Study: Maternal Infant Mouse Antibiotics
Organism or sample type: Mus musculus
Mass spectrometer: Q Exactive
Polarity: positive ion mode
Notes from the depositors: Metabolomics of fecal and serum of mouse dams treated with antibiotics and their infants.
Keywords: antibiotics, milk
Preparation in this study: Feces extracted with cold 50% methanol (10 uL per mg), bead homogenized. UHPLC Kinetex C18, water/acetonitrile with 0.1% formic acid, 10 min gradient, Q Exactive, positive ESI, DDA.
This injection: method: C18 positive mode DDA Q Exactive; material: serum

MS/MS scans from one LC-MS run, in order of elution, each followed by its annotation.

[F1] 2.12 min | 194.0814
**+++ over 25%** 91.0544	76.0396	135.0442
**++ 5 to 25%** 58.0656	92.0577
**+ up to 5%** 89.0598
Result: Phenylacetylglycine, O=C(O)CNC(=O)Cc1ccccc1; C10H11NO3, [M+H]+. No standard was run. Estimated probability 0.92.
Structure candidates for C10H11NO3 [M+H]+, most likely first: Phenylacetylglycine, O=C(O)CNC(=O)Cc1ccccc1, p=0.92; something else, p=0.08
Peak formulas, by exact mass: m/z 135.0442 C8H7O2+ (loss of C2H5NO); m/z 91.0544 C7H7+ benzyl/tropylium; m/z 89.0598 C4H9O2+; m/z 76.0396 C2H6NO2+; m/z 58.0656 C3H8N+

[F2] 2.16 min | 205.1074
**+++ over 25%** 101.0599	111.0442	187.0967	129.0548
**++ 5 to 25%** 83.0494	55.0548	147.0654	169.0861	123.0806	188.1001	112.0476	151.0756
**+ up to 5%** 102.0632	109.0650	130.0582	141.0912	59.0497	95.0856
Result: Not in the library, but it fragments like adipic acid (O=C(O)CCCCC(=O)O) offset by +58.0419 = +C3H6O. Formula C9H16O5, [M+H]+. The link is tentative.
Peak formulas, by exact mass: m/z 187.0967 C9H15O4+ (loss of H2O); m/z 169.0861 C9H13O3+ (loss of 2 H2O); m/z 147.0654 C6H11O4+ (loss of C3H6O); m/z 141.0912 C8H13O2+ (loss of CH2O2 + H2O); m/z 129.0548 C6H9O3+ (loss of C3H8O2); m/z 111.0442 C6H7O2+ (loss of C3H10O3); m/z 101.0599 C5H9O2+; m/z 83.0494 C5H7O+; m/z 59.0497 C3H7O+; m/z 55.0548 C4H7+

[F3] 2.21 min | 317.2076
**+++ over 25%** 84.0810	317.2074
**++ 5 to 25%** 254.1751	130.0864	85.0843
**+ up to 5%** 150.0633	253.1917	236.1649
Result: Ion C15H29N2O5+, likely [M+H]+ of C15H28N2O5; structure open. Estimated probability 0.99.
Structure candidates for C15H28N2O5 [M+H]+, most likely first: 9-[[(5S)-5-amino-5-carboxypentyl]amino]-9-oxononanoic acid, NC(CCCCNC(=O)CCCCCCCC(=O)O)C(=O)O, p=0.34; 9-[[(1S)-5-amino-1-carboxypentyl]amino]-9-oxononanoic acid, NCCCCC(NC(=O)CCCCCCCC(=O)O)C(=O)O (in silico), p=0.13; something else, p=0.53
Peak formulas, by exact mass: m/z 317.2074 C15H29N2O5+ (precursor); m/z 254.1751 C14H24NO3+ (loss of CH5NO2); m/z 130.0864 C6H12NO2+; m/z 84.0810 C5H10N+

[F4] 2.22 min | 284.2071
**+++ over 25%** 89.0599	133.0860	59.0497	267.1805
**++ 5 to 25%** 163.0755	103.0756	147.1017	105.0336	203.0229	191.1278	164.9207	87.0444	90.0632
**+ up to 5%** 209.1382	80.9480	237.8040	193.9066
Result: Ion C12H30NO6+, likely [M+NH4]+ of C12H26O6; structure open. Estimated probability 0.97.
Structure candidates for C12H26O6 [M+NH4]+, most likely first: CC(CO)OCC(C)OCCOCCOCCO (in silico), p=0.05; CC(O)COC(C)COCCOCCOCCO (in silico), p=0.05; COCCOCCOCCOCCOC(C)CO, p=0.03; something else, p=0.87
Peak formulas, by exact mass: m/z 267.1805 C12H27O6+ (loss of NH3); m/z 209.1382 C9H21O5+ (loss of C3H9NO); m/z 191.1278 C9H19O4+ (loss of C3H11NO2); m/z 147.1017 C7H15O3+; m/z 133.0860 C6H13O3+; m/z 105.0336 C7H5O+; m/z 103.0756 C5H11O2+; m/z 89.0599 C4H9O2+; m/z 87.0444 C4H7O2+; m/z 59.0497 C3H7O+

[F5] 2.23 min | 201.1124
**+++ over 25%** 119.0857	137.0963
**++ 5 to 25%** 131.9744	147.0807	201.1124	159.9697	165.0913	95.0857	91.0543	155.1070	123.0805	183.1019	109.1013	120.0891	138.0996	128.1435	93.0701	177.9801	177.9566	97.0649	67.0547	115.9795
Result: Composition C10H17O4+; not identified further. Estimated probability 1.00.
Peak formulas, by exact mass: m/z 201.1124 C10H17O4+ (precursor); m/z 183.1019 C10H15O3+ (loss of H2O); m/z 165.0913 C10H13O2+ (loss of 2 H2O); m/z 155.1070 C9H15O2+ (loss of CH2O2); m/z 147.0807 C10H11O+ (loss of 3 H2O); m/z 137.0963 C9H13O+ (loss of CH2O2 + H2O); m/z 123.0805 C8H11O+ (loss of C2H6O3); m/z 119.0857 C9H11+ (loss of CH6O4); m/z 109.1013 C8H13+ (loss of C2H4O4); m/z 97.0649 C6H9O+; m/z 95.0857 C7H11+; m/z 93.0701 C7H9+; m/z 91.0543 C7H7+; m/z 67.0547 C5H7+

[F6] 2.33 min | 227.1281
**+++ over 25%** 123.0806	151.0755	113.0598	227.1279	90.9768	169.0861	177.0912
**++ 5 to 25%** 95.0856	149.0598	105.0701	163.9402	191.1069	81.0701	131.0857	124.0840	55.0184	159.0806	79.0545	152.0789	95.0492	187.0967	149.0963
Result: Composition C12H19O4+; not identified further. Estimated probability 1.00.
Peak formulas, by exact mass: m/z 227.1279 C12H19O4+ (precursor); m/z 191.1069 C12H15O2+ (loss of 2 H2O); m/z 187.0967 C9H15O4+ (loss of C3H4); m/z 177.0912 C11H13O2+ (loss of CH6O2); m/z 169.0861 C9H13O3+ (loss of C3H6O); m/z 159.0806 C11H11O+ (loss of CH8O3); m/z 151.0755 C9H11O2+ (loss of C3H8O2); m/z 149.0963 C10H13O+ (loss of C2H6O3); m/z 149.0598 C9H9O2+ (loss of C3H10O2); m/z 131.0857 C10H11+ (loss of C2H8O4); m/z 123.0806 C8H11O+; m/z 113.0598 C6H9O2+; m/z 105.0701 C8H9+; m/z 95.0856 C7H11+; m/z 95.0492 C6H7O+; m/z 81.0701 C6H9+; m/z 79.0545 C6H7+; m/z 55.0184 C3H3O+

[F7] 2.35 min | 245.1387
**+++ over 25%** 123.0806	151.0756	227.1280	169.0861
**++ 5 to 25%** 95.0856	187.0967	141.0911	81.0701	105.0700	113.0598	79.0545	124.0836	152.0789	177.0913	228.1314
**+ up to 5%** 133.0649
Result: Ion C12H21O5+, likely [M+H]+ of C12H20O5; structure open. Estimated probability 0.72.
Peak formulas, by exact mass: m/z 227.1280 C12H19O4+ (loss of H2O); m/z 187.0967 C9H15O4+ (loss of C3H6O); m/z 177.0913 C11H13O2+ (loss of CH8O3); m/z 169.0861 C9H13O3+ (loss of C3H8O2); m/z 151.0756 C9H11O2+ (loss of C3H10O3); m/z 141.0911 C8H13O2+; m/z 133.0649 C9H9O+; m/z 123.0806 C8H11O+; m/z 113.0598 C6H9O2+; m/z 105.0700 C8H9+; m/z 95.0856 C7H11+; m/z 81.0701 C6H9+; m/z 79.0545 C6H7+

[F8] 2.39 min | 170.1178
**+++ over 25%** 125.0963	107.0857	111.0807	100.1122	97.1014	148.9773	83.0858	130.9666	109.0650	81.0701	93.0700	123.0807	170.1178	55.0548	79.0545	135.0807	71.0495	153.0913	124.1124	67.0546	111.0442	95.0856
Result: Composition C9H16NO2+; not identified further. Estimated probability 1.00.
Peak formulas, by exact mass: m/z 170.1178 C9H16NO2+ (precursor); m/z 153.0913 C9H13O2+ (loss of NH3); m/z 135.0807 C9H11O+ (loss of H2O + NH3); m/z 125.0963 C8H13O+ (loss of CH3NO); m/z 124.1124 C8H14N+ (loss of CH2O2); m/z 123.0807 C8H11O+ (loss of CH5NO); m/z 111.0807 C7H11O+ (loss of C2H5NO); m/z 111.0442 C6H7O2+ (loss of C3H9N); m/z 109.0650 C7H9O+ (loss of C2H7NO); m/z 107.0857 C8H11+ (loss of CH5NO2); m/z 100.1122 C6H14N+ (loss of C3H2O2); m/z 97.1014 C7H13+ (loss of C2H3NO2); m/z 95.0856 C7H11+ (loss of C2H5NO2); m/z 93.0700 C7H9+ (loss of C2H7NO2); m/z 83.0858 C6H11+ (loss of C3H5NO2); m/z 81.0701 C6H9+ (loss of C3H7NO2); m/z 79.0545 C6H7+ (loss of C3H9NO2); m/z 71.0495 C4H7O+ (loss of C5H9NO); m/z 67.0546 C5H7+; m/z 55.0548 C4H7+

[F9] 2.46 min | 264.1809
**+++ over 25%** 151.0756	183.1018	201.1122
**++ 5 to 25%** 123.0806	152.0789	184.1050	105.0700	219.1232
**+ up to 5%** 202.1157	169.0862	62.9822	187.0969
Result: Ion C12H26NO5+, likely [M+NH4]+ of C12H22O5; structure open. Estimated probability 0.99.
Peak formulas, by exact mass: m/z 219.1232 C10H19O5+ (loss of C2H7N); m/z 201.1122 C10H17O4+ (loss of C2H9NO); m/z 187.0969 C9H15O4+ (loss of C3H11NO); m/z 183.1018 C10H15O3+ (loss of C2H11NO2); m/z 169.0862 C9H13O3+ (loss of C3H13NO2); m/z 151.0756 C9H11O2+; m/z 123.0806 C8H11O+; m/z 105.0700 C8H9+

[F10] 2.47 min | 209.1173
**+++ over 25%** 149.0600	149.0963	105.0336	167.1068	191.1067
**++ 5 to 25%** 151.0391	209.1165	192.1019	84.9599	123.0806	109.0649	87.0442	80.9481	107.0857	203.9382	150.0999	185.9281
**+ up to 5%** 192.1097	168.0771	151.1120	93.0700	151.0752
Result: Composition C12H17O3+; not identified further. Estimated probability 0.99.
Peak formulas, by exact mass: m/z 209.1165 C12H17O3+ (precursor); m/z 191.1067 C12H15O2+ (loss of H2O); m/z 167.1068 C10H15O2+ (loss of C2H2O); m/z 151.1120 C10H15O+ (loss of C2H2O2); m/z 151.0752 C9H11O2+ (loss of C3H6O); m/z 151.0391 C8H7O3+ (loss of C4H10); m/z 149.0963 C10H13O+ (loss of C2H4O2); m/z 149.0600 C9H9O2+ (loss of C3H8O); m/z 123.0806 C8H11O+ (loss of C4H6O2); m/z 109.0649 C7H9O+; m/z 107.0857 C8H11+; m/z 105.0336 C7H5O+; m/z 93.0700 C7H9+; m/z 87.0442 C4H7O2+

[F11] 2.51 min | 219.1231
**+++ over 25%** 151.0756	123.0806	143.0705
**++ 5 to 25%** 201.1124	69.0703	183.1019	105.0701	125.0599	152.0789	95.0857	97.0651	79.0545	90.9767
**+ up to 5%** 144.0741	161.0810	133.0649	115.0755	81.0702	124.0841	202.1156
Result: Ion C10H19O5+, likely [M+H]+ of C10H18O5; structure open. Estimated probability 0.94.
Peak formulas, by exact mass: m/z 201.1124 C10H17O4+ (loss of H2O); m/z 183.1019 C10H15O3+ (loss of 2 H2O); m/z 161.0810 C7H13O4+ (loss of C3H6O); m/z 151.0756 C9H11O2+ (loss of CH8O3); m/z 143.0705 C7H11O3+ (loss of C3H8O2); m/z 125.0599 C7H9O2+ (loss of C3H10O3); m/z 123.0806 C8H11O+ (loss of C2H8O4); m/z 105.0701 C8H9+; m/z 97.0651 C6H9O+; m/z 95.0857 C7H11+; m/z 79.0545 C6H7+; m/z 69.0703 C5H9+

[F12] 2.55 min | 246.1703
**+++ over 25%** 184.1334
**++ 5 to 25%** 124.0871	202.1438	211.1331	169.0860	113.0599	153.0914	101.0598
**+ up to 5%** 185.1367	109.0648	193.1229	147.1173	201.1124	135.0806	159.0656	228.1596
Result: Composition C12H24NO4+; not identified further. Estimated probability 1.00.
Peak formulas, by exact mass: m/z 211.1331 C12H19O3+ (loss of H2O + NH3); m/z 202.1438 C10H20NO3+ (loss of C2H4O); m/z 193.1229 C12H17O2+ (loss of 2 H2O + NH3); m/z 184.1334 C10H18NO2+ (loss of C2H6O2); m/z 169.0860 C9H13O3+ (loss of C3H11NO); m/z 153.0914 C9H13O2+ (loss of C3H11NO2); m/z 147.1173 C11H15+ (loss of CH9NO4); m/z 113.0599 C6H9O2+; m/z 109.0648 C7H9O+; m/z 101.0598 C5H9O2+

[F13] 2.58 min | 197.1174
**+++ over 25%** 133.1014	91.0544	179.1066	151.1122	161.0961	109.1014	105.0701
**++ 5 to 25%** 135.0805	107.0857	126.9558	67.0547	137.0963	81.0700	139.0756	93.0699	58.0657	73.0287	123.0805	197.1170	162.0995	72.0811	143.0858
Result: Composition C11H17O3+; not identified further. Estimated probability 1.00.
Peak formulas, by exact mass: m/z 197.1170 C11H17O3+ (precursor); m/z 179.1066 C11H15O2+ (loss of H2O); m/z 161.0961 C11H13O+ (loss of 2 H2O); m/z 151.1122 C10H15O+ (loss of CH2O2); m/z 143.0858 C11H11+ (loss of 3 H2O); m/z 139.0756 C8H11O2+ (loss of C3H6O); m/z 137.0963 C9H13O+ (loss of C2H4O2); m/z 135.0805 C9H11O+ (loss of C2H6O2); m/z 133.1014 C10H13+ (loss of CH2O2 + H2O); m/z 123.0805 C8H11O+ (loss of C3H6O2); m/z 109.1014 C8H13+ (loss of C3H4O3); m/z 107.0857 C8H11+ (loss of C3H6O3); m/z 105.0701 C8H9+ (loss of C3H8O3); m/z 93.0699 C7H9+; m/z 91.0544 C7H7+; m/z 81.0700 C6H9+; m/z 73.0287 C3H5O2+; m/z 67.0547 C5H7+

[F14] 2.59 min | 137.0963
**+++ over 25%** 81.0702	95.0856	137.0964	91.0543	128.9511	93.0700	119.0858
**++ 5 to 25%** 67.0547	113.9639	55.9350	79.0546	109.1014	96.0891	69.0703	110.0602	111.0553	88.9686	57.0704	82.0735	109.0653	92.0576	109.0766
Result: Composition C9H13O+; not identified further. Estimated probability 1.00.
Peak formulas, by exact mass: m/z 137.0964 C9H13O+ (precursor); m/z 119.0858 C9H11+ (loss of H2O); m/z 109.1014 C8H13+ (loss of CO); m/z 109.0653 C7H9O+ (loss of C2H4); m/z 95.0856 C7H11+ (loss of C2H2O); m/z 93.0700 C7H9+ (loss of C2H4O); m/z 91.0543 C7H7+ (loss of C2H6O); m/z 81.0702 C6H9+ (loss of C3H4O); m/z 79.0546 C6H7+ (loss of C3H6O); m/z 69.0703 C5H9+ (loss of C4H4O); m/z 67.0547 C5H7+ (loss of C4H6O); m/z 57.0704 C4H9+ (loss of C5H4O)

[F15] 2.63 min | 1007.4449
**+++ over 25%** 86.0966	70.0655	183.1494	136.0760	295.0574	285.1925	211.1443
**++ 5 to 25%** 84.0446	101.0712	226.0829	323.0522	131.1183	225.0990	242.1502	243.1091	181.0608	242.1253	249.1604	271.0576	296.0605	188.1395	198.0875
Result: Putatively Oxytocin (C43H66N12O12S2, [M+H]+): CCC(C)C1NC(=O)C(Cc2ccc(O)cc2)NC(=O)C(N)CSSCC(C(=O)N2CCCC2C(=O)NC(CC(C)C)C(=O)NCC(N)=O)NC(=O)C(CC(N)=O)NC(=O)C(CCC(N)=O)NC1=O No standard was run, so an isomer is possible.
Peak formulas, by exact mass: m/z 242.1253 C9H16N5O3+; m/z 188.1395 C8H18N3O2+; m/z 183.1494 C10H19N2O+; m/z 136.0760 C8H10NO+; m/z 131.1183 C6H15N2O+; m/z 101.0712 C4H9N2O+; m/z 86.0966 C5H12N+; m/z 84.0446 C4H6NO+; m/z 70.0655 C4H8N+

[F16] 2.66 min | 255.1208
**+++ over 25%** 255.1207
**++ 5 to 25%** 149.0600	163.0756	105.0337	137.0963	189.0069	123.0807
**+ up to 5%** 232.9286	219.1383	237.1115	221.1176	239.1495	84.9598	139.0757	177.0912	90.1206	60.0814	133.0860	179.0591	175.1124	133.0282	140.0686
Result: Ion C11H20NaO5+, likely [M+Na]+ of C11H20O5; structure open. This ion alone may not settle the call. Estimated probability 0.92.
Peak formulas, by exact mass: m/z 255.1207 C11H20NaO5+ (precursor); m/z 177.0912 C11H13O2+ (loss of H7NaO3); m/z 163.0756 C10H11O2+ (loss of CH9NaO3); m/z 149.0600 C9H9O2+; m/z 139.0757 C8H11O2+; m/z 137.0963 C9H13O+; m/z 133.0860 C6H13O3+; m/z 123.0807 C8H11O+; m/z 105.0337 C7H5O+

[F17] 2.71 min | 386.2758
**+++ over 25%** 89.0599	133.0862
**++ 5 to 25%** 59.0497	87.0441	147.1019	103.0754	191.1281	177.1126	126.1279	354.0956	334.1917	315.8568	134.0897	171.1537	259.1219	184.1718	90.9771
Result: Ion C17H40NO8+, likely [M+NH4]+ of C17H36O8; structure open. Estimated probability 0.96.
Peak formulas, by exact mass: m/z 191.1281 C9H19O4+; m/z 177.1126 C8H17O4+; m/z 147.1019 C7H15O3+; m/z 133.0862 C6H13O3+; m/z 103.0754 C5H11O2+; m/z 89.0599 C4H9O2+; m/z 87.0441 C4H7O2+; m/z 59.0497 C3H7O+

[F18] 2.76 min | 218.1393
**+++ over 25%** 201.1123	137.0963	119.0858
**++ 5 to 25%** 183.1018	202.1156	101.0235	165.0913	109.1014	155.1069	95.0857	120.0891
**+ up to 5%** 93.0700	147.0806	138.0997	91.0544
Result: Ion C10H20NO4+, likely [M+NH4]+ of C10H16O4; structure open. Estimated probability 0.98.
Peak formulas, by exact mass: m/z 201.1123 C10H17O4+ (loss of NH3); m/z 183.1018 C10H15O3+ (loss of H2O + NH3); m/z 165.0913 C10H13O2+ (loss of 2 H2O + NH3); m/z 155.1069 C9H15O2+ (loss of CH5NO2); m/z 137.0963 C9H13O+ (loss of CH7NO3); m/z 119.0858 C9H11+ (loss of CH9NO4); m/z 109.1014 C8H13+; m/z 101.0235 C4H5O3+; m/z 95.0857 C7H11+

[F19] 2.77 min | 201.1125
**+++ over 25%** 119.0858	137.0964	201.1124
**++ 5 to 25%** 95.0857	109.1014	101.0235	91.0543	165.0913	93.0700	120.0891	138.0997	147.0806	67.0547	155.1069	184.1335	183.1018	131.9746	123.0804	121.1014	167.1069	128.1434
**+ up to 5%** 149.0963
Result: Composition C10H17O4+; not identified further. Estimated probability 1.00.
Peak formulas, by exact mass: m/z 201.1124 C10H17O4+ (precursor); m/z 183.1018 C10H15O3+ (loss of H2O); m/z 165.0913 C10H13O2+ (loss of 2 H2O); m/z 155.1069 C9H15O2+ (loss of CH2O2); m/z 147.0806 C10H11O+ (loss of 3 H2O); m/z 137.0964 C9H13O+ (loss of CH2O2 + H2O); m/z 123.0804 C8H11O+ (loss of C2H6O3); m/z 121.1014 C9H13+ (loss of CH4O4); m/z 119.0858 C9H11+ (loss of CH6O4); m/z 109.1014 C8H13+ (loss of C2H4O4); m/z 101.0235 C4H5O3+; m/z 95.0857 C7H11+; m/z 93.0700 C7H9+; m/z 91.0543 C7H7+; m/z 67.0547 C5H7+

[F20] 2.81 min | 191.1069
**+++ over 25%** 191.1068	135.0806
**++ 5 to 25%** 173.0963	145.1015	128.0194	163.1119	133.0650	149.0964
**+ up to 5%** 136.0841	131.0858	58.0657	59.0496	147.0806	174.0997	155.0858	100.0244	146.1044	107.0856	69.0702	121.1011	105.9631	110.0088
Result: Composition C12H15O2+; not identified further. Estimated probability 1.00.
Peak formulas, by exact mass: m/z 191.1068 C12H15O2+ (precursor); m/z 173.0963 C12H13O+ (loss of H2O); m/z 163.1119 C11H15O+ (loss of CO); m/z 155.0858 C12H11+ (loss of 2 H2O); m/z 149.0964 C10H13O+ (loss of C2H2O); m/z 147.0806 C10H11O+ (loss of C2H4O); m/z 145.1015 C11H13+ (loss of CH2O2); m/z 135.0806 C9H11O+ (loss of C3H4O); m/z 133.0650 C9H9O+ (loss of C3H6O); m/z 131.0858 C10H11+ (loss of C2H4O2); m/z 121.1011 C9H13+ (loss of C3H2O2); m/z 107.0856 C8H11+ (loss of C4H4O2); m/z 69.0702 C5H9+; m/z 59.0496 C3H7O+

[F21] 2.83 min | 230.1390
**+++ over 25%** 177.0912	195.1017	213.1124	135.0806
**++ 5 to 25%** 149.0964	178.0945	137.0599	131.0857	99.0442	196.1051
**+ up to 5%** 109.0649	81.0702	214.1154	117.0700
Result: Composition C11H20NO4+; not identified further. Estimated probability 1.00.
Peak formulas, by exact mass: m/z 213.1124 C11H17O4+ (loss of NH3); m/z 195.1017 C11H15O3+ (loss of H2O + NH3); m/z 177.0912 C11H13O2+ (loss of 2 H2O + NH3); m/z 149.0964 C10H13O+ (loss of CH7NO3); m/z 137.0599 C8H9O2+ (loss of C3H11NO2); m/z 135.0806 C9H11O+ (loss of C2H9NO3); m/z 131.0857 C10H11+ (loss of CH9NO4); m/z 109.0649 C7H9O+; m/z 99.0442 C5H7O2+; m/z 81.0702 C6H9+

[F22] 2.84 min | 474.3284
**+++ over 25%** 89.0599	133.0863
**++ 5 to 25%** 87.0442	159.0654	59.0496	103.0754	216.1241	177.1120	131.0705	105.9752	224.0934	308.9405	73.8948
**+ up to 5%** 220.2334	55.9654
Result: Ion C21H48NO10+, likely [M+NH4]+ of C21H44O10; structure open. Estimated probability 0.96.
Structure candidates for C21H44O10 [M+NH4]+, most likely first: CCOCCOCCOCCOCCOCCOCCOCCOCCOCCOC, p=0.12; something else, p=0.88
Peak formulas, by exact mass: m/z 216.1241 C10H18NO4+; m/z 177.1120 C8H17O4+; m/z 159.0654 C7H11O4+; m/z 133.0863 C6H13O3+; m/z 131.0705 C6H11O3+; m/z 103.0754 C5H11O2+; m/z 89.0599 C4H9O2+; m/z 87.0442 C4H7O2+; m/z 59.0496 C3H7O+

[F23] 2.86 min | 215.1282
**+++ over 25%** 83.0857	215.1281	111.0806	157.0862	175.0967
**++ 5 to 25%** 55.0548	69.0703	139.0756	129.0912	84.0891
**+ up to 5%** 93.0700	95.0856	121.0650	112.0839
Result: Composition C11H19O4+; not identified further. Estimated probability 1.00.
Peak formulas, by exact mass: m/z 215.1281 C11H19O4+ (precursor); m/z 175.0967 C8H15O4+ (loss of C3H4); m/z 157.0862 C8H13O3+ (loss of C3H6O); m/z 139.0756 C8H11O2+ (loss of C3H8O2); m/z 129.0912 C7H13O2+ (loss of C4H6O2); m/z 111.0806 C7H11O+; m/z 95.0856 C7H11+; m/z 93.0700 C7H9+; m/z 83.0857 C6H11+; m/z 69.0703 C5H9+; m/z 55.0548 C4H7+

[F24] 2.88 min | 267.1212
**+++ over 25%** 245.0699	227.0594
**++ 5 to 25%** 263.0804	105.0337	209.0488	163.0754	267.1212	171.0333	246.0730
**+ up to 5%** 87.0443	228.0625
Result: Unknown.

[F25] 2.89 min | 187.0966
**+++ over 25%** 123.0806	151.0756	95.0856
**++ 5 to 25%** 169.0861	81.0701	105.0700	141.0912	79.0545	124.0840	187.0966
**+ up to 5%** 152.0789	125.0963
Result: Composition C9H15O4+; not identified further. Estimated probability 1.00.
Peak formulas, by exact mass: m/z 187.0966 C9H15O4+ (precursor); m/z 169.0861 C9H13O3+ (loss of H2O); m/z 151.0756 C9H11O2+ (loss of 2 H2O); m/z 141.0912 C8H13O2+ (loss of CH2O2); m/z 123.0806 C8H11O+ (loss of CH2O2 + H2O); m/z 105.0700 C8H9+ (loss of CH6O4); m/z 95.0856 C7H11+ (loss of C2H4O4); m/z 81.0701 C6H9+; m/z 79.0545 C6H7+
